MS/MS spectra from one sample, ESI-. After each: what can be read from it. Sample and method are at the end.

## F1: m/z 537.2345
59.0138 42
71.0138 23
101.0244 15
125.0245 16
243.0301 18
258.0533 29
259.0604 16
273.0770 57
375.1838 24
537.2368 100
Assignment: C27H37O11-; most likely C27H38O11 as [M-H]-. No structure assigned. Confidence 0.99. CE 27.5.
Peaks:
59.0138 C2H3O2-
71.0138 C3H3O2-
101.0244 C4H5O3-
125.0245 C6H5O3-
243.0301 C13H7O5-
258.0533 C14H10O5-•
273.0770 C15H13O5-
537.2368 C27H37O11- precursor

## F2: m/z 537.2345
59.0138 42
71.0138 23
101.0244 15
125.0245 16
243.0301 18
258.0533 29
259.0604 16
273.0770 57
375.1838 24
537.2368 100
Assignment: C27H37O11-; most likely C27H38O11 as [M-H]-. No structure assigned. Confidence 0.99. CE 27.5.
Peaks:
59.0138 C2H3O2-
71.0138 C3H3O2-
101.0244 C4H5O3-
125.0245 C6H5O3-
243.0301 C13H7O5-
258.0533 C14H10O5-•
273.0770 C15H13O5-
537.2368 C27H37O11- precursor

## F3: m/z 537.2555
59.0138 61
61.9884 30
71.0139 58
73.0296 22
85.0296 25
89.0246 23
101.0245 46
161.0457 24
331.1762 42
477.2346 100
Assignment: Ion formula C24H41O13-; adduct and structure open. Confidence 1.00. CE 27.5.
Peaks:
59.0138 C2H3O2-
71.0139 C3H3O2-
73.0296 C3H5O2-
85.0296 C4H5O2-
89.0246 C3H5O3-
101.0245 C4H5O3-
161.0457 C6H9O5-
331.1762 C16H27O7-
477.2346 C22H37O11- loss of C2H4O2

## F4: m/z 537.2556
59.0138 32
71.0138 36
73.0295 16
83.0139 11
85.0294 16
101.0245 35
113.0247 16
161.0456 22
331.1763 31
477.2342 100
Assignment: Ion formula C24H41O13-; adduct and structure open. Confidence 1.00. CE 27.5.
Peaks:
59.0138 C2H3O2-
71.0138 C3H3O2-
73.0295 C3H5O2-
83.0139 C4H3O2-
85.0294 C4H5O2-
101.0245 C4H5O3-
113.0247 C5H5O3-
161.0456 C6H9O5-
331.1763 C16H27O7-
477.2342 C22H37O11- loss of C2H4O2

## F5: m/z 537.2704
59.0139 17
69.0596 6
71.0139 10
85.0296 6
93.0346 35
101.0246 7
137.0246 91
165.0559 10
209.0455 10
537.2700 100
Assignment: C28H41O10-; most likely C28H42O10 as [M-H]-. No structure assigned. Class: Prenol lipids. Confidence 0.95. CE 27.5.
Peaks:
59.0139 C2H3O2-
71.0139 C3H3O2-
85.0296 C4H5O2-
93.0346 C6H5O-
101.0246 C4H5O3-
137.0246 C7H5O3-
165.0559 C9H9O3-
209.0455 C10H9O5-
537.2700 C28H41O10- precursor

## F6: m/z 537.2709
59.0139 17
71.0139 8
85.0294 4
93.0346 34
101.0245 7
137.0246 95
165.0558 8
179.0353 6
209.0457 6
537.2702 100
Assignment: C28H41O10-; most likely C28H42O10 as [M-H]-. No structure assigned. Class: Prenol lipids. Confidence 0.97. CE 27.5.
Peaks:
59.0139 C2H3O2-
71.0139 C3H3O2-
85.0294 C4H5O2-
93.0346 C6H5O-
101.0245 C4H5O3-
137.0246 C7H5O3-
165.0558 C9H9O3-
179.0353 C9H7O4-
209.0457 C10H9O5-
537.2702 C28H41O10- precursor

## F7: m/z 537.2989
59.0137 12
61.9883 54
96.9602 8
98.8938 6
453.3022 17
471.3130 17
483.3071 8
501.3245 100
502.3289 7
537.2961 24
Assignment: Ion formula C30H46ClO6-; adduct and structure open. Confidence 0.96. CE 27.5.
Peaks:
59.0137 C2H3O2-
453.3022 C29H41O4- loss of CH5ClO2
471.3130 C29H43O5- loss of CH3ClO
501.3245 C30H45O6- loss of HCl
537.2961 C30H46ClO6- precursor

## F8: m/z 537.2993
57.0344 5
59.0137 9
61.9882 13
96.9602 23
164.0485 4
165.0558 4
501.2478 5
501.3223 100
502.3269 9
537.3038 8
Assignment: Ion formula C30H46ClO6-; adduct and structure open. Confidence 0.96. CE 27.5.
Peaks:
57.0344 C3H5O-
59.0137 C2H3O2-
165.0558 C9H9O3-
501.3223 C30H45O6- loss of HCl
537.3038 C30H46ClO6- precursor

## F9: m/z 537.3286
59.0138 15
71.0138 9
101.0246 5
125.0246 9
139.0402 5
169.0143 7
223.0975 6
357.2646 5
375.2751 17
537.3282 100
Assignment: Ion formula C26H49O11-; adduct and structure open. Confidence 1.00. CE 27.5.
Peaks:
59.0138 C2H3O2-
71.0138 C3H3O2-
101.0246 C4H5O3-
125.0246 C6H5O3-
139.0402 C7H7O3-
169.0143 C7H5O5-
223.0975 C12H15O4-
357.2646 C20H37O5-
375.2751 C20H39O6-
537.3282 C26H49O11- precursor

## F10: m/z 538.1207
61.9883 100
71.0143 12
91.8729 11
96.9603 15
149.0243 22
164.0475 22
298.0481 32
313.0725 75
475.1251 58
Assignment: Unknown. CE 27.5.

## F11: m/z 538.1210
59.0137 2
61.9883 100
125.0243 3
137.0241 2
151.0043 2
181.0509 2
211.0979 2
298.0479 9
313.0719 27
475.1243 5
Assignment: Not annotated. CE 27.5.

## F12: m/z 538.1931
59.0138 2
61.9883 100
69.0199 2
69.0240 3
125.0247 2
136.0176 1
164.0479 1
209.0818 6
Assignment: Not annotated. CE 27.5.

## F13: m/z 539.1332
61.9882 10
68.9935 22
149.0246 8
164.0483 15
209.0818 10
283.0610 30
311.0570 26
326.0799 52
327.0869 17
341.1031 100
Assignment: C25H28ClO11-; most likely C25H28O11 as [M+Cl]-. No structure assigned. Confidence 0.97. CE 27.5.
Peaks:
149.0246 C8H5O3-
164.0483 C9H8O3-•
209.0818 C11H13O4-
283.0610 C16H11O5-
311.0570 C17H11O6-
326.0799 C18H14O6-•
327.0869 C18H15O6-
341.1031 C19H17O6-

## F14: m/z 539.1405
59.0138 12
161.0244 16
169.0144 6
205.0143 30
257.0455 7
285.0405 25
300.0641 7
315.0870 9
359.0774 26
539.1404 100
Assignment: C24H27O14-; most likely C24H28O14 as [M-H]-. No structure assigned. Confidence 0.99. CE 27.5.
Chance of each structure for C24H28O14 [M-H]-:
COc1cc(C2c3c(cc(O)c(O)c3O)C(=O)OC2COC2OC(CO)C(O)C(O)C2O)cc(OC)c1O (22%)
something else (78%)
Peaks:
59.0138 C2H3O2-
161.0244 C9H5O3-
169.0144 C7H5O5-
257.0455 C14H9O5-
285.0405 C15H9O6-
300.0641 C16H12O6-•
315.0870 C17H15O6-
359.0774 C18H15O8-
539.1404 C24H27O14- precursor

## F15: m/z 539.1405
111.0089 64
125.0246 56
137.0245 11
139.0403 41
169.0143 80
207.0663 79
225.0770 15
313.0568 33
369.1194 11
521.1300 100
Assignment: C24H27O14-; most likely C24H28O14 as [M-H]-. No structure assigned. Confidence 0.99. CE 27.5.
Peaks:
111.0089 C5H3O3-
125.0246 C6H5O3-
137.0245 C7H5O3-
139.0403 C7H7O3-
169.0143 C7H5O5-
207.0663 C11H11O4-
225.0770 C11H13O5-
313.0568 C13H13O9-
369.1194 C17H21O9-
521.1300 C24H25O13- loss of H2O

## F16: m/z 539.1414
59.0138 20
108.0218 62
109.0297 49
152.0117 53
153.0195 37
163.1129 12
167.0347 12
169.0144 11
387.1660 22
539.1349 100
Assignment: No annotation. CE 27.5.

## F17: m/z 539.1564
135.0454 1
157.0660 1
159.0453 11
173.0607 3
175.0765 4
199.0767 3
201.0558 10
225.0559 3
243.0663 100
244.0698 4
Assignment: C28H27O11-; most likely C28H28O11 as [M-H]-. No structure assigned. Class: Stilbenes. Confidence 0.86. CE 27.5.
Peaks:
159.0453 C10H7O2-
175.0765 C11H11O2-
201.0558 C12H9O3-
243.0663 C14H11O4-

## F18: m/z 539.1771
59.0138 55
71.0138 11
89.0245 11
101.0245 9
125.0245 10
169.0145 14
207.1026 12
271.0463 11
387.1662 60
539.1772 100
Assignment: C25H31O13-; most likely C25H32O13 as [M-H]-. No structure assigned. Confidence 1.00. CE 27.5.
Chance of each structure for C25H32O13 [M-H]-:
O=C(O)CC1CCC(=O)C1CC=CCCOC1OC(COC(=O)c2cc(O)c(O)c(O)c2)C(O)C(O)C1O (11%)
CC(C=CCC1C(=O)CCC1CC(=O)O)OC1OC(COC(=O)c2cc(O)c(O)c(O)c2)C(O)C(O)C1O (6%)
something else (83%)
Peaks:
59.0138 C2H3O2-
71.0138 C3H3O2-
89.0245 C3H5O3-
101.0245 C4H5O3-
125.0245 C6H5O3-
169.0145 C7H5O5-
207.1026 C12H15O3-
271.0463 C11H11O8-
387.1662 C18H27O9-
539.1772 C25H31O13- precursor

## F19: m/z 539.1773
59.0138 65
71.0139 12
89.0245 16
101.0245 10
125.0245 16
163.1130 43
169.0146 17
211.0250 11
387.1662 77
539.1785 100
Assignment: C25H31O13-; most likely C25H32O13 as [M-H]-. No structure assigned. Class: Fatty Acyls. Confidence 1.00. CE 27.5.
Chance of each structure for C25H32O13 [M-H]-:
O=C(O)CC1CCC(=O)C1CC=CCCOC1OC(COC(=O)c2cc(O)c(O)c(O)c2)C(O)C(O)C1O (11%)
CC(C=CCC1C(=O)CCC1CC(=O)O)OC1OC(COC(=O)c2cc(O)c(O)c(O)c2)C(O)C(O)C1O (6%)
something else (83%)
Peaks:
59.0138 C2H3O2-
71.0139 C3H3O2-
89.0245 C3H5O3-
101.0245 C4H5O3-
125.0245 C6H5O3-
163.1130 C11H15O-
169.0146 C7H5O5-
211.0250 C9H7O6-
387.1662 C18H27O9-
539.1785 C25H31O13- precursor

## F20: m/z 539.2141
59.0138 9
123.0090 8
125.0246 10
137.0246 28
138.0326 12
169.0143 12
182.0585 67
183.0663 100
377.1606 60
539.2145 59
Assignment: Ion formula probably C26H35O12-. Confidence 0.88. CE 27.5.
Peaks:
59.0138 C2H3O2-
125.0246 C6H5O3-
137.0246 C7H5O3-
138.0326 C7H6O3-•
169.0143 C7H5O5-
182.0585 C9H10O4-•
183.0663 C9H11O4-
377.1606 C20H25O7-
539.2145 C26H35O12- precursor

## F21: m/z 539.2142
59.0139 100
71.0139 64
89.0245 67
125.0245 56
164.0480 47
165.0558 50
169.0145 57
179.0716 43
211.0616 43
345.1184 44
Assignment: Ion formula probably C26H35O12-. Confidence 0.84. CE 27.5.
Peaks:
59.0139 C2H3O2-
71.0139 C3H3O2-
89.0245 C3H5O3-
125.0245 C6H5O3-
164.0480 C9H8O3-•
165.0558 C9H9O3-
169.0145 C7H5O5-
179.0716 C10H11O3-
211.0616 C10H11O5-
345.1184 C15H21O9-

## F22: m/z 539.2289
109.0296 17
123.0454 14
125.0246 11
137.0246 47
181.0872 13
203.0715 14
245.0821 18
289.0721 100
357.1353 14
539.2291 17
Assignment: C30H35O9-; most likely C30H36O9 as [M-H]-. No structure assigned. Confidence 1.00. CE 27.5.
Peaks:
109.0296 C6H5O2-
123.0454 C7H7O2-
125.0246 C6H5O3-
137.0246 C7H5O3-
181.0872 C10H13O3-
203.0715 C12H11O3-
245.0821 C14H13O4-
289.0721 C15H13O6-
357.1353 C20H21O6-
539.2291 C30H35O9- precursor

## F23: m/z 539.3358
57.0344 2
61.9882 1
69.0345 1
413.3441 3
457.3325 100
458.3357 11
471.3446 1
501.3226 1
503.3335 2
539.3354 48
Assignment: Unknown. CE 27.5.

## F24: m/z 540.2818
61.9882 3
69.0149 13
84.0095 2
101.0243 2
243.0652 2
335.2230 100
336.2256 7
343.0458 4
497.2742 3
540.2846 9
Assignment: Unassigned. CE 27.5.

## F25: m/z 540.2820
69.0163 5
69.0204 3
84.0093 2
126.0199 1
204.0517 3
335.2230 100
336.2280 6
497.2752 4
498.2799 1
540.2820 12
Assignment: Unassigned. CE 27.5.

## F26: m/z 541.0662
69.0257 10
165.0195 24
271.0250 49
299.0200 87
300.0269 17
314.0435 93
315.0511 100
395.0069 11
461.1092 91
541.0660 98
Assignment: C22H21O14S-; most likely C22H22O14S as [M-H]-. No structure assigned. Confidence 0.99. CE 27.5.
Peaks:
165.0195 C8H5O4-
300.0269 C15H8O7-•
314.0435 C16H10O7-•
315.0511 C16H11O7-
395.0069 C16H11O10S-
461.1092 C22H21O11- loss of SO3
541.0660 C22H21O14S- precursor

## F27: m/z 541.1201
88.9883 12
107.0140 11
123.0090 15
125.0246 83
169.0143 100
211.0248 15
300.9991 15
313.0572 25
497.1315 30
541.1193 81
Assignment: C23H25O15-; most likely C23H26O15 as [M-H]-. No structure assigned. Confidence 0.97. CE 27.5.
Peaks:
88.9883 C2HO4-
125.0246 C6H5O3-
169.0143 C7H5O5-
211.0248 C9H7O6-
313.0572 C13H13O9-
497.1315 C22H25O13- loss of CO2
541.1193 C23H25O15- precursor

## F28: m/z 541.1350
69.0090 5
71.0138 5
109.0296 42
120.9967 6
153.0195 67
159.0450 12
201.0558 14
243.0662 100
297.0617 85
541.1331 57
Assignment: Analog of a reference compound (COc1cc(C(=O)O)ccc1OC1OC(COC(=O)c2ccc(O)c(O)c2)C(O)C(O)C1O); mass difference +76.0313, +C6H4. (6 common, 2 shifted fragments) That gives C27H26O12 ([M-H]-). The formula is firmer than the structure. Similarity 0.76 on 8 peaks. CE 27.5.
Peaks:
71.0138 C3H3O2-
109.0296 C6H5O2-
153.0195 C7H5O4-
243.0662 C14H11O4-
297.0617 C13H13O8-
541.1331 C27H25O12- precursor

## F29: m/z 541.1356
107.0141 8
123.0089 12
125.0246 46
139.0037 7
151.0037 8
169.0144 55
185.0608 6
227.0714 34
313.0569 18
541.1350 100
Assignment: Ion formula C27H25O12-; adduct and structure open. Class: Stilbenes. Confidence 1.00. CE 27.5.
Peaks:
125.0246 C6H5O3-
169.0144 C7H5O5-
185.0608 C12H9O2-
227.0714 C14H11O3-
313.0569 C13H13O9-
541.1350 C27H25O12- precursor

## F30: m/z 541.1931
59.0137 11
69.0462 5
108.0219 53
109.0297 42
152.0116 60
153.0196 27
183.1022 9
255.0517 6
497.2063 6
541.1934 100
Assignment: C25H33O13-; most likely C25H34O13 as [M-H]-. No structure assigned. Confidence 0.98. CE 27.5.
Peaks:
59.0137 C2H3O2-
108.0219 C6H4O2-•
109.0297 C6H5O2-
152.0116 C7H4O4-•
153.0196 C7H5O4-
183.1022 C10H15O3-
255.0517 C11H11O7-
541.1934 C25H33O13- precursor

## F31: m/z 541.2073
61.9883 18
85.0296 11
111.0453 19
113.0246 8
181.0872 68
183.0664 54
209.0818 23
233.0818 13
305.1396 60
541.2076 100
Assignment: Ion formula probably C29H33O10-. Confidence 0.60. CE 27.5.
Peaks:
85.0296 C4H5O2-
111.0453 C6H7O2-
113.0246 C5H5O3-
181.0872 C10H13O3-
183.0664 C9H11O4-
209.0818 C11H13O4-
233.0818 C13H13O4-
305.1396 C17H21O5-
541.2076 C29H33O10- precursor

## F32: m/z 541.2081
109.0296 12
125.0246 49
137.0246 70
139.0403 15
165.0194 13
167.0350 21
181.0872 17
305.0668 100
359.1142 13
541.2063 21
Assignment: Ion formula probably C29H33O10-. Confidence 0.83. CE 27.5.
Peaks:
109.0296 C6H5O2-
125.0246 C6H5O3-
137.0246 C7H5O3-
139.0403 C7H7O3-
165.0194 C8H5O4-
167.0350 C8H7O4-
181.0872 C10H13O3-
305.0668 C15H13O7-
359.1142 C19H19O7-
541.2063 C29H33O10- precursor

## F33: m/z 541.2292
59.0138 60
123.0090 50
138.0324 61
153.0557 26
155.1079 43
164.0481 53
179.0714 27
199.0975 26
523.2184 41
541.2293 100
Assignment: C26H37O12-; most likely C26H38O12 as [M-H]-. No structure assigned. Confidence 0.97. CE 27.5.
Chance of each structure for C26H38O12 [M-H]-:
C=CC(C)(O)CCC=C(C)C(=O)OCC1OC(OCC(O)C(O)c2ccc(O)c(OC)c2)C(O)C(O)C1O (15%)
something else (85%)
Peaks:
59.0138 C2H3O2-
138.0324 C7H6O3-•
153.0557 C8H9O3-
155.1079 C9H15O2-
164.0481 C9H8O3-•
179.0714 C10H11O3-
199.0975 C10H15O4-
523.2184 C26H35O11- loss of H2O
541.2293 C26H37O12- precursor

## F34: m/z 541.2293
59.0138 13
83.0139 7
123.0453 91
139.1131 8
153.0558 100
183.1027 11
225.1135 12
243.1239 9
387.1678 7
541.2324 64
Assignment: C26H37O12-; most likely C26H38O12 as [M-H]-. No structure assigned. Confidence 0.94. CE 27.5.
Peaks:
59.0138 C2H3O2-
83.0139 C4H3O2-
123.0453 C7H7O2-
139.1131 C9H15O-
153.0558 C8H9O3-
183.1027 C10H15O3-
225.1135 C12H17O4-
243.1239 C12H19O5-
387.1678 C18H27O9-
541.2324 C26H37O12- precursor

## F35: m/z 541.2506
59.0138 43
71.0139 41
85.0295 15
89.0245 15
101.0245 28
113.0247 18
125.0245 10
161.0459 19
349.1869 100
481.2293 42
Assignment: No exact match. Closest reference: a known compound, CC1OC(OCC2OC(OCC3CCC4CC3C4(C)C)C(O)C(O)C2O)C(O)C(O)C1O ([M+HCOO]- 507.2447), shifted by +34.0055 (+H2O2). (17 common, 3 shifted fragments) Formula C22H40O12, [M+HCOO]-. Treat the relationship as a lead only. CE 27.5.
Peaks:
59.0138 C2H3O2-
71.0139 C3H3O2-
85.0295 C4H5O2-
89.0245 C3H5O3-
101.0245 C4H5O3-
113.0247 C5H5O3-
125.0245 C6H5O3-
161.0459 C6H9O5-
349.1869 C16H29O8-

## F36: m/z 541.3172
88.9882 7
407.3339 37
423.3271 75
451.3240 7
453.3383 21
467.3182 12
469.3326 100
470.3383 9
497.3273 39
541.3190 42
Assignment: Ion formula C32H45O7-; adduct and structure open. Confidence 1.00. CE 27.5.
Peaks:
88.9882 C2HO4-
407.3339 C29H43O-
423.3271 C29H43O2-
451.3240 C30H43O3- loss of C2H2O4
453.3383 C30H45O3- loss of C2O4
467.3182 C30H43O4- loss of C2H2O3
469.3326 C30H45O4- loss of C2O3
497.3273 C31H45O5- loss of CO2
541.3190 C32H45O7- precursor

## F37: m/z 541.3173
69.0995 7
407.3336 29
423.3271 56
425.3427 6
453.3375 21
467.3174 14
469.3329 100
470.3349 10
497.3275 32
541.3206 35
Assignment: Ion formula C32H45O7-; adduct and structure open. Class: Prenol lipids. Confidence 1.00. CE 27.5.
Peaks:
407.3336 C29H43O-
423.3271 C29H43O2-
425.3427 C29H45O2-
453.3375 C30H45O3- loss of C2O4
467.3174 C30H43O4- loss of C2H2O3
469.3329 C30H45O4- loss of C2O3
497.3275 C31H45O5- loss of CO2
541.3206 C32H45O7- precursor

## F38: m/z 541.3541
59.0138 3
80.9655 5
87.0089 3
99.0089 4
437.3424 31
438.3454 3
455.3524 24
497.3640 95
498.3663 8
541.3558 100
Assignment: C33H49O6-; most likely C33H50O6 as [M-H]-. No structure assigned. Confidence 0.98. CE 27.5.
Peaks:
99.0089 C4H3O3-
437.3424 C30H45O2-
455.3524 C30H47O3- loss of C3H2O3
497.3640 C32H49O4- loss of CO2
541.3558 C33H49O6- precursor

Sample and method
Source given for the study: Callistemon rigidus
Instrument: Q Exactive
Title: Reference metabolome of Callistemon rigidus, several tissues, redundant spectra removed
